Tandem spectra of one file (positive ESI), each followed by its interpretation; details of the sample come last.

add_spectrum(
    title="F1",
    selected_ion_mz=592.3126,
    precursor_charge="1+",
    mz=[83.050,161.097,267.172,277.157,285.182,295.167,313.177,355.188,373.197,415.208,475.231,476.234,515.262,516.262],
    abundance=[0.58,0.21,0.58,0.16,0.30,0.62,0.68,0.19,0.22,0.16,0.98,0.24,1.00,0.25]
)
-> Ion formula C31H46NO10+; adduct and structure open. Estimated probability 0.99. Observed at 339 s.
Annotated peaks: 516.262 C28H38NO8+ loss of C3H8O2 | 515.262 C29H39O8+ loss of C2H7NO2 | 475.231 C26H35O8+ | 415.208 C24H31O6+ | 373.197 C22H29O5+ | 355.188 C22H27O4+ | 313.177 C20H25O3+ | 295.167 C20H23O2+ | 285.182 C19H25O2+ | 277.157 C20H21O+ | 267.172 C19H23O+ | 161.097 C11H13O+ | 83.050 C5H7O+

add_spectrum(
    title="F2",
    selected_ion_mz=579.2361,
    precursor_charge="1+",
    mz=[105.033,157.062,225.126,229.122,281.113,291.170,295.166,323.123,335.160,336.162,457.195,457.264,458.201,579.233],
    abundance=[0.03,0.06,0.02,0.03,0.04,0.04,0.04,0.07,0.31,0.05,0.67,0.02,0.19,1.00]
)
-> Ion C34H36NaO7+, likely [M+Na]+ of C34H36O7; structure open. Estimated probability 0.94. Observed at 342 s.
Annotated peaks: 579.233 C34H36NaO7+ (precursor) | 323.123 C18H20NaO4+ | 291.170 C19H24NaO+ | 281.113 C16H18NaO3+ | 229.122 C15H17O2+ | 157.062 C9H10NaO+ | 105.033 C7H5O+
Chance of each structure for C34H36O7 [M+Na]+: Scabronine C, CC(C)C1=C2C3CC(OC(=O)c4ccccc4)C(COC(=O)c4ccccc4)=CC(=O)C3(C)CCC2(C(=O)O)CC1, p=0.14 | Ingenol 3,20-dibenzoate, CC1=CC23C(=O)C(C=C(COC(=O)c4ccccc4)C(O)C2(O)C1OC(=O)c1ccccc1)C1C(CC3C)C1(C)C, p=0.10 | something else, p=0.76

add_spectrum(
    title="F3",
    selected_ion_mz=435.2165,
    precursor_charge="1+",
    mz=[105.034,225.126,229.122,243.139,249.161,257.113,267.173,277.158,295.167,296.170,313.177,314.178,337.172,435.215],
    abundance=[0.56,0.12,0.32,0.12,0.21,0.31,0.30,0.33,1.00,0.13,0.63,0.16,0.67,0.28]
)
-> Ion formula C27H31O5+; adduct and structure open. Estimated probability 0.95. Observed at 345 s.
Annotated peaks: 435.215 C27H31O5+ (precursor) | 313.177 C20H25O3+ | 295.167 C20H23O2+ | 277.158 C20H21O+ | 267.173 C19H23O+ | 249.161 C19H21+ | 243.139 C16H19O2+ | 229.122 C15H17O2+ | 225.126 C16H17O+ | 105.034 C7H5O+

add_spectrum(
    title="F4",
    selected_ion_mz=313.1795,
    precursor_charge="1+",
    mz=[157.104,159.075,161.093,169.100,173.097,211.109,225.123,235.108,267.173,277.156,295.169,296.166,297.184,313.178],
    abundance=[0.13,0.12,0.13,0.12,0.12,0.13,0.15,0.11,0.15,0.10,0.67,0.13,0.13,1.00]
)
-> Ion formula C20H25O3+; adduct and structure open. Possibly formed in the source. Estimated probability 0.96. Observed at 347 s.
Annotated peaks: 313.178 C20H25O3+ (precursor) | 295.169 C20H23O2+ loss of H2O | 277.156 C20H21O+ loss of 2 H2O | 267.173 C19H23O+ loss of CH2O2 | 211.109 C15H15O+ | 173.097 C12H13O+ | 169.100 C13H13+

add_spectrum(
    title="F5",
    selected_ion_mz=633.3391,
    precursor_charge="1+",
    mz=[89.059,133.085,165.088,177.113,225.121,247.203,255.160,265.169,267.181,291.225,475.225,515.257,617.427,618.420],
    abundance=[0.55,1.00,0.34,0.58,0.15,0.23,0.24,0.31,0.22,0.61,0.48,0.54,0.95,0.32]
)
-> Ion formula C33H49N2O10+; adduct and structure open. Another ion of the same compound would help confirm this. Estimated probability 0.94. Observed at 350 s.
Annotated peaks: 475.225 C21H35N2O10+ | 291.225 C14H31N2O4+ | 267.181 C12H27O6+ | 265.169 C18H21N2+ | 255.160 C14H23O4+ | 225.121 C11H17N2O3+ | 177.113 C8H17O4+ | 165.088 C5H13N2O4+ | 133.085 C6H13O3+ | 89.059 C4H9O2+

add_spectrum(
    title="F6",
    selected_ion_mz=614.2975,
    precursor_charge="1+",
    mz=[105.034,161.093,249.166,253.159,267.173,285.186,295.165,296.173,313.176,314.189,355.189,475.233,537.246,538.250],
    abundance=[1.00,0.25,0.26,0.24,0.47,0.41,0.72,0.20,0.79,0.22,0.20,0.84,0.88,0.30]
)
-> Ion formula C33H44NO10+; adduct and structure open. Class: Prenol lipids. Estimated probability 1.00. Observed at 352 s.
Annotated peaks: 537.246 C31H37O8+ loss of C2H7NO2 | 475.233 C26H35O8+ | 355.189 C22H27O4+ | 314.189 C23H24N+ | 313.176 C20H25O3+ | 296.173 C12H26NO7+ | 295.165 C20H23O2+ | 285.186 C19H25O2+ | 267.173 C19H23O+ | 253.159 C18H21O+ | 249.166 C12H25O5+ | 105.034 C7H5O+

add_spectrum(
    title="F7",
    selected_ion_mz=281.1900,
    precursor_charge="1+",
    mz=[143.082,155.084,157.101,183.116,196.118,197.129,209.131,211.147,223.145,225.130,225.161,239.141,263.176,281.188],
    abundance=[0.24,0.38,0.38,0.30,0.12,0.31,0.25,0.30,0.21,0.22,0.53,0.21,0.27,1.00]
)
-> Ion formula C20H25O+; adduct and structure open. Estimated probability 0.99. Observed at 380 s.
Annotated peaks: 281.188 C20H25O+ (precursor) | 263.176 C20H23+ loss of H2O | 239.141 C17H19O+ loss of C3H6 | 225.161 C17H21+ loss of C3H4O | 223.145 C17H19+ loss of C3H6O | 211.147 C16H19+ loss of C4H6O | 209.131 C16H17+ loss of C4H8O | 183.116 C14H15+ loss of C6H10O | 157.101 C12H13+ | 155.084 C12H11+

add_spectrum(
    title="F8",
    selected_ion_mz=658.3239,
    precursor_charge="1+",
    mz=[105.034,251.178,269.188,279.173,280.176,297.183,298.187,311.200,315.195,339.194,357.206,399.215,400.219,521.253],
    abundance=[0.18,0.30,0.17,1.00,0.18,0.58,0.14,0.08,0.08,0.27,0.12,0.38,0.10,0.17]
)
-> Ion C35H48NO11+, likely [M+NH4]+ of C35H44O11; structure open. Estimated probability 0.96. Observed at 381 s.
Annotated peaks: 521.253 C31H37O7+ | 399.215 C24H31O5+ | 357.206 C22H29O4+ | 339.194 C22H27O3+ | 315.195 C20H27O3+ | 311.200 C21H27O2+ | 297.183 C20H25O2+ | 279.173 C20H23O+ | 269.188 C19H25O+ | 251.178 C19H23+ | 105.034 C7H5O+

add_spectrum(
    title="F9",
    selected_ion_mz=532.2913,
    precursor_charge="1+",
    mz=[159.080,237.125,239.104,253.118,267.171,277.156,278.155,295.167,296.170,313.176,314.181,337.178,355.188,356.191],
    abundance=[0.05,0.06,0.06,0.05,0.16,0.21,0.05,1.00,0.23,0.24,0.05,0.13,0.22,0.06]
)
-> Ion C29H42NO8+, likely [M+NH4]+ of C29H38O8; structure open. Estimated probability 0.93. Observed at 383 s.
Annotated peaks: 355.188 C22H27O4+ | 337.178 C22H25O3+ | 313.176 C20H25O3+ | 295.167 C20H23O2+ | 278.155 C19H20NO+ | 277.156 C20H21O+ | 267.171 C19H23O+ | 239.104 C16H15O2+ | 237.125 C17H17O+ | 159.080 C11H11O+

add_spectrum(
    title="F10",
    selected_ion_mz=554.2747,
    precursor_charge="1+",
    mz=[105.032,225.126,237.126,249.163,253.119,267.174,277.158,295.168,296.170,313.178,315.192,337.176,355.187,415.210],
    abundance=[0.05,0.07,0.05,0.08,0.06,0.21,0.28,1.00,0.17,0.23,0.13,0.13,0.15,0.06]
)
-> Ion formula C29H41NNaO8+; adduct and structure open. Another ion of the same compound would help confirm this. Estimated probability 0.91. Observed at 389 s.

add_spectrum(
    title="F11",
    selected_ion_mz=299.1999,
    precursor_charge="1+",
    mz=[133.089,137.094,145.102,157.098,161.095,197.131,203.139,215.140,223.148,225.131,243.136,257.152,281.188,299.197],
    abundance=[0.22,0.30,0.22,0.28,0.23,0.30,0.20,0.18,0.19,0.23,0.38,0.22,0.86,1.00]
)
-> Ion formula C20H27O2+; adduct and structure open. Estimated probability 0.91. Observed at 389 s.
Annotated peaks: 299.197 C20H27O2+ (precursor) | 281.188 C20H25O+ loss of H2O | 257.152 C17H21O2+ loss of C3H6 | 243.136 C16H19O2+ loss of C4H8 | 223.148 C17H19+ loss of C3H8O2 | 197.131 C15H17+ | 161.095 C11H13O+ | 145.102 C11H13+ | 137.094 C9H13O+

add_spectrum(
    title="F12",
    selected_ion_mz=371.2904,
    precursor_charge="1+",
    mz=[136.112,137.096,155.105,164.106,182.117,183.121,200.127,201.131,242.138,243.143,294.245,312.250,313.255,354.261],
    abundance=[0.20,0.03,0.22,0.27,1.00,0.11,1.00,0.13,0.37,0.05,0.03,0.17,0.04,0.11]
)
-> Ion formula C20H39N2O4+; adduct and structure open. Estimated probability 1.00. Observed at 404 s.
Annotated peaks: 354.261 C20H36NO4+ loss of NH3 | 312.250 C18H34NO3+ loss of C2H5NO | 242.138 C12H20NO4+ | 200.127 C10H18NO3+ | 182.117 C10H16NO2+ | 164.106 C10H14NO+ | 155.105 C9H15O2+ | 136.112 C9H14N+

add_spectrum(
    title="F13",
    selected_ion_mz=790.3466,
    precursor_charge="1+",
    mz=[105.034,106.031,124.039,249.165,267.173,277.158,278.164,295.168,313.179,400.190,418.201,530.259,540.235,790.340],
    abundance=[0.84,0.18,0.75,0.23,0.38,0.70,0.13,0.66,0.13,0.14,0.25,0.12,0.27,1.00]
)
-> Ion C43H52NO13+, likely [M+H]+ of C43H51NO13; structure open. Estimated probability 0.94. Observed at 425 s.
Annotated peaks: 790.340 C43H52NO13+ (precursor) | 540.235 C33H34NO6+ | 530.259 C25H40NO11+ | 400.190 C26H26NO3+ | 313.179 C20H25O3+ | 295.168 C20H23O2+ | 277.158 C20H21O+ | 267.173 C19H23O+ | 249.165 C19H21+ | 124.039 C6H6NO2+ | 105.034 C7H5O+

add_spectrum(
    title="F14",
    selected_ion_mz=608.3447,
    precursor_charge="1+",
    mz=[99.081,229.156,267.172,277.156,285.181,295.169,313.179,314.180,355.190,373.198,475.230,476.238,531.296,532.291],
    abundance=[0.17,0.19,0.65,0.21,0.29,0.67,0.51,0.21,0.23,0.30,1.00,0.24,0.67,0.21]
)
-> Ion formula C32H50NO10+; adduct and structure open. Estimated probability 1.00. Observed at 431 s.
Annotated peaks: 532.291 C29H42NO8+ loss of C3H8O2 | 531.296 C30H43O8+ loss of C2H7NO2 | 476.238 C29H34NO5+ | 475.230 C26H35O8+ | 373.198 C22H29O5+ | 355.190 C22H27O4+ | 313.179 C20H25O3+ | 295.169 C20H23O2+ | 285.181 C19H25O2+ | 277.156 C20H21O+ | 267.172 C19H23O+ | 229.156 C16H21O+ | 99.081 C6H11O+

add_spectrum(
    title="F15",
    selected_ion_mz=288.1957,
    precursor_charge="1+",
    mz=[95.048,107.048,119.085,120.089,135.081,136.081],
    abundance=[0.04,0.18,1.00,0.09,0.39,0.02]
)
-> Ion C18H26NO2+, likely [M+NH4]+ of C18H22O2; structure open. Estimated probability 0.98. Observed at 436 s.
Annotated peaks: 135.081 C9H11O+ | 119.085 C9H11+ | 107.048 C7H7O+ | 95.048 C6H7O+
Chance of each structure for C18H22O2 [M+NH4]+: Dicumyl peroxide, CC(C)(OOC(C)(C)c1ccccc1)c1ccccc1, p=0.10 | something else, p=0.90

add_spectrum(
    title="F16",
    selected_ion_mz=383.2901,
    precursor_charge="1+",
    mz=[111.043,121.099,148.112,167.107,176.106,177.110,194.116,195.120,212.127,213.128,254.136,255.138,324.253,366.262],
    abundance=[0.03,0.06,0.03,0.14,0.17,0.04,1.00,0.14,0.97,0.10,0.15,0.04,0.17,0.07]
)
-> Best ion formula, uncertain: C21H39N2O4+. Estimated probability 0.78. Observed at 439 s.
Annotated peaks: 366.262 C21H36NO4+ loss of NH3 | 324.253 C19H34NO3+ loss of C2H5NO | 254.136 C13H20NO4+ | 212.127 C11H18NO3+ | 194.116 C11H16NO2+ | 176.106 C11H14NO+ | 167.107 C10H15O2+ | 121.099 C9H13+

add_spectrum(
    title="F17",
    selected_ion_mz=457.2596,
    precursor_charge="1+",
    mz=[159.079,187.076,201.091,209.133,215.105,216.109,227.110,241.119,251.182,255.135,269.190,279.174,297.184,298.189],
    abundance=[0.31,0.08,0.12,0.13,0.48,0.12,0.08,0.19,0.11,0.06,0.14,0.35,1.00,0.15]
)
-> Ion formula C27H37O6+; adduct and structure open. Estimated probability 0.91. Observed at 450 s.
Annotated peaks: 297.184 C20H25O2+ | 279.174 C20H23O+ | 269.190 C19H25O+ | 255.135 C17H19O2+ | 251.182 C12H27O5+ | 241.119 C16H17O2+ | 215.105 C14H15O2+ | 209.133 C16H17+ | 201.091 C13H13O2+ | 187.076 C12H11O2+ | 159.079 C11H11O+

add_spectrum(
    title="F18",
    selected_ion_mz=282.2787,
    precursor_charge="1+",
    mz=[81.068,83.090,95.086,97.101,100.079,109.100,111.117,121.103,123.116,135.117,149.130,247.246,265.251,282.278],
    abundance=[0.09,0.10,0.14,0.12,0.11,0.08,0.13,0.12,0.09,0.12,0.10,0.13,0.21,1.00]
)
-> Ion formula C18H36NO+; adduct and structure open. Estimated probability 1.00. Observed at 497 s.
Annotated peaks: 282.278 C18H36NO+ (precursor) | 265.251 C18H33O+ loss of NH3 | 135.117 C10H15+ | 123.116 C9H15+ | 111.117 C8H15+ | 109.100 C8H13+ | 97.101 C7H13+ | 95.086 C7H11+ | 81.068 C6H9+

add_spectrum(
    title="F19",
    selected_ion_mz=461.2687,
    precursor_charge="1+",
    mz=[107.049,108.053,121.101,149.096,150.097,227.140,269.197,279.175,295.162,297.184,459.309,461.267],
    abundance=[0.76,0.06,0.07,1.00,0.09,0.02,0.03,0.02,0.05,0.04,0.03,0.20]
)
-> Ion formula C30H37O4+; adduct and structure open. Another ion of the same compound would help confirm this. Estimated probability 0.95. Observed at 511 s.
Annotated peaks: 461.267 C30H37O4+ (precursor) | 297.184 C20H25O2+ | 149.096 C10H13O+ | 121.101 C9H13+ | 107.049 C7H7O+

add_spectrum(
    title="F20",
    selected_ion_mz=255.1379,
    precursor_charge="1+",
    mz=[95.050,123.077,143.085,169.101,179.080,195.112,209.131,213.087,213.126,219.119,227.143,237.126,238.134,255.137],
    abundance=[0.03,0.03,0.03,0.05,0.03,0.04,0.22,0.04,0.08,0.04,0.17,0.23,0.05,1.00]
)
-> Ion formula C17H19O2+; adduct and structure open. Estimated probability 0.98. Observed at 528 s.
Annotated peaks: 255.137 C17H19O2+ (precursor) | 237.126 C17H17O+ loss of H2O | 227.143 C16H19O+ loss of CO | 219.119 C17H15+ loss of 2 H2O | 213.126 C15H17O+ loss of C2H2O | 209.131 C16H17+ loss of CH2O2 | 169.101 C13H13+ loss of C4H6O2 | 143.085 C11H11+ | 95.050 C6H7O+

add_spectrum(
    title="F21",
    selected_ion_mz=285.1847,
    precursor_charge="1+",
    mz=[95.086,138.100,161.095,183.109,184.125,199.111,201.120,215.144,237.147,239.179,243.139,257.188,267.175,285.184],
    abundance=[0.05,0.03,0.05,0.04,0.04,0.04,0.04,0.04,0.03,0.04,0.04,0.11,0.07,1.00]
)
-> Ion formula C19H25O2+; adduct and structure open. Estimated probability 0.99. Observed at 529 s.
Annotated peaks: 285.184 C19H25O2+ (precursor) | 267.175 C19H23O+ loss of H2O | 257.188 C18H25O+ loss of CO | 243.139 C16H19O2+ loss of C3H6 | 239.179 C18H23+ loss of CH2O2 | 215.144 C15H19O+ loss of C4H6O | 199.111 C14H15O+ loss of C5H10O | 161.095 C11H13O+ | 95.086 C7H11+
Chance of each structure: 4-Androsten-11beta-ol-3,17-dione, CC12CC(O)C3C(CCC4=CC(=O)CCC43C)C1CCC2=O as [M+H-H2O]+, p=0.07 | CC1CC2=CC(=O)CCC2=C2CCC3(C)C(=O)CCC3C21 as [M+H]+, p=0.05 | CC12C=CC(O)=CC1=CCC1C2CCC2(C)C(=O)CCC12 as [M+H]+, p=0.05 | something else, p=0.83

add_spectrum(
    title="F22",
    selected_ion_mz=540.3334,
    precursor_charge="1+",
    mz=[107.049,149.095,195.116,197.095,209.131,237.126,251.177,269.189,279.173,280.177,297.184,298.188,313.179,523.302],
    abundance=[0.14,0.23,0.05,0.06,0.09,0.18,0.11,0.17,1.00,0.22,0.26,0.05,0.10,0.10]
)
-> Ion C32H46NO6+, likely [M+NH4]+ of C32H42O6; structure open. Class: Prenol lipids. Estimated probability 0.99. Observed at 571 s.
Annotated peaks: 523.302 C32H43O6+ loss of NH3 | 313.179 C20H25O3+ | 297.184 C20H25O2+ | 279.173 C20H23O+ | 269.189 C19H25O+ | 251.177 C19H23+ | 237.126 C17H17O+ | 209.131 C16H17+ | 197.095 C14H13O+ | 195.116 C15H15+ | 149.095 C10H13O+ | 107.049 C7H7O+

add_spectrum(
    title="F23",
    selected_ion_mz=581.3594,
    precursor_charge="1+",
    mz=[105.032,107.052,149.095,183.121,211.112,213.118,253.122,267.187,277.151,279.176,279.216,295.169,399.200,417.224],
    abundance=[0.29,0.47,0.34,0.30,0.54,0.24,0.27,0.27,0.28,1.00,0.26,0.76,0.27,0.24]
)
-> Ion formula C34H49N2O6+; adduct and structure open. Another ion of the same compound would help confirm this. Estimated probability 0.95. Observed at 573 s.
Annotated peaks: 417.224 C24H33O6+ | 295.169 C20H23O2+ | 279.216 C14H31O5+ | 267.187 C18H23N2+ | 253.122 C17H17O2+ | 211.112 C15H15O+ | 149.095 C10H13O+ | 105.032 C7H5O+

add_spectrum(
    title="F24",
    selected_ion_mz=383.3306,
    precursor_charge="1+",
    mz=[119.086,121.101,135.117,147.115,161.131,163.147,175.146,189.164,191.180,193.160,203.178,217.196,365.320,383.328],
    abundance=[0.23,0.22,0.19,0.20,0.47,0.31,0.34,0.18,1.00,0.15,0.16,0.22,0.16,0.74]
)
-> Ion formula C27H43O+; adduct and structure open. Estimated probability 0.99. Observed at 586 s.
Annotated peaks: 365.320 C27H41+ loss of H2O | 217.196 C16H25+ | 203.178 C15H23+ | 193.160 C13H21O+ | 191.180 C14H23+ | 189.164 C14H21+ | 175.146 C13H19+ | 163.147 C12H19+ | 161.131 C12H17+ | 147.115 C11H15+ | 135.117 C10H15+ | 121.101 C9H13+ | 119.086 C9H11+

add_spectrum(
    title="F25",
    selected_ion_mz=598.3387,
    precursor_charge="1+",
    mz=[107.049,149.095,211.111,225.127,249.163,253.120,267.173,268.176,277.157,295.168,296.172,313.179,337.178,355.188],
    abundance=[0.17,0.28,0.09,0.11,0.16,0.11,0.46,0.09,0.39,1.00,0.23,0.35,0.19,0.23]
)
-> Ion C34H48NO8+, likely [M+NH4]+ of C34H44O8; structure open. Class: Prenol lipids. Estimated probability 0.99. Observed at 611 s.
Annotated peaks: 355.188 C22H27O4+ | 337.178 C22H25O3+ | 313.179 C20H25O3+ | 295.168 C20H23O2+ | 277.157 C20H21O+ | 267.173 C19H23O+ | 253.120 C17H17O2+ | 249.163 C19H21+ | 225.127 C16H17O+ | 211.111 C15H15O+ | 149.095 C10H13O+ | 107.049 C7H7O+

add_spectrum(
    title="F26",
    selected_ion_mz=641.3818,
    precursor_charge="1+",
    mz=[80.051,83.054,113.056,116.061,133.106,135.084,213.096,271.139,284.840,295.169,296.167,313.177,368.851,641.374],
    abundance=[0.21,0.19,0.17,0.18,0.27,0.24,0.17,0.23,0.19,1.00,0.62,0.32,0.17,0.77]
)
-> Ion formula C36H53N2O8+; adduct and structure open. Another ion of the same compound would help confirm this. Estimated probability 0.94. Observed at 646 s.
Annotated peaks: 641.374 C36H53N2O8+ (precursor) | 295.169 C20H23O2+ | 271.139 C10H23O8+ | 213.096 C7H17O7+ | 80.051 C5H6N+

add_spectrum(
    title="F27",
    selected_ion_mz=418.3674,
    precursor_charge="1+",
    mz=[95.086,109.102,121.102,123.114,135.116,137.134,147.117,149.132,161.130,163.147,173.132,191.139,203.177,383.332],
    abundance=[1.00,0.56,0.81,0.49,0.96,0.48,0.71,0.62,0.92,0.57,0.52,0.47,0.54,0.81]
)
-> Ion formula C27H48NO2+; adduct and structure open. Estimated probability 1.00. Observed at 647 s.
Annotated peaks: 383.332 C27H43O+ loss of H2O + NH3 | 203.177 C15H23+ | 173.132 C13H17+ | 163.147 C12H19+ | 161.130 C12H17+ | 149.132 C11H17+ | 147.117 C11H15+ | 137.134 C10H17+ | 135.116 C10H15+ | 121.102 C9H13+ | 109.102 C8H13+ | 95.086 C7H11+

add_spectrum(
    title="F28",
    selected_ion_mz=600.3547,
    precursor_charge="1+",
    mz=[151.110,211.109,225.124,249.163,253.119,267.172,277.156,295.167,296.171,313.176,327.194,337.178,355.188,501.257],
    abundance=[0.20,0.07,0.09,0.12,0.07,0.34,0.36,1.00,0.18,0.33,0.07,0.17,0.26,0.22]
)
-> Ion C34H50NO8+, likely [M+NH4]+ of C34H46O8; structure open. Estimated probability 0.98. Observed at 648 s.
Annotated peaks: 501.257 C32H37O5+ loss of C2H13NO3 | 355.188 C22H27O4+ | 337.178 C22H25O3+ | 327.194 C21H27O3+ | 313.176 C20H25O3+ | 295.167 C20H23O2+ | 277.156 C20H21O+ | 267.172 C19H23O+ | 253.119 C17H17O2+ | 249.163 C19H21+ | 225.124 C16H17O+ | 211.109 C15H15O+ | 151.110 C10H15O+

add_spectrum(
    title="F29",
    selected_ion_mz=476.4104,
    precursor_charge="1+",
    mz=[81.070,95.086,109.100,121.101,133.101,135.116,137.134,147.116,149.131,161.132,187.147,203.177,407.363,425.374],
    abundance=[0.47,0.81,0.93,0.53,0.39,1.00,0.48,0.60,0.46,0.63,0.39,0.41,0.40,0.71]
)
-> Ion C30H54NO3+, likely [M+NH4]+ of C30H50O3; structure open. Estimated probability 0.95. Observed at 704 s.
Annotated peaks: 203.177 C15H23+ | 187.147 C14H19+ | 161.132 C12H17+ | 149.131 C11H17+ | 147.116 C11H15+ | 137.134 C10H17+ | 135.116 C10H15+ | 133.101 C10H13+ | 121.101 C9H13+ | 109.100 C8H13+ | 95.086 C7H11+ | 81.070 C6H9+

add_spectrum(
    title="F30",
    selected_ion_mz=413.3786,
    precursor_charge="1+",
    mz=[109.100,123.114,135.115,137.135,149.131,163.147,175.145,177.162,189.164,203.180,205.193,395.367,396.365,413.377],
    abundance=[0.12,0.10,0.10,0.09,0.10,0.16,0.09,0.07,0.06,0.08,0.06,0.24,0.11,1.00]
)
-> Ion formula C29H49O+; adduct and structure open. Estimated probability 0.99. Observed at 714 s.
Annotated peaks: 413.377 C29H49O+ (precursor) | 395.367 C29H47+ loss of H2O | 205.193 C15H25+ | 203.180 C15H23+ | 189.164 C14H21+ | 177.162 C13H21+ | 163.147 C12H19+ | 149.131 C11H17+ | 135.115 C10H15+ | 109.100 C8H13+

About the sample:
Sample origin: Euphorbia peplus
MS platform: Maxis II q-TOF
Preparation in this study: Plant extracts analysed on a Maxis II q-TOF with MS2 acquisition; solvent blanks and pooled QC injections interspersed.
Project: Various plant parts
Tags: Euphorbia, LC-MS
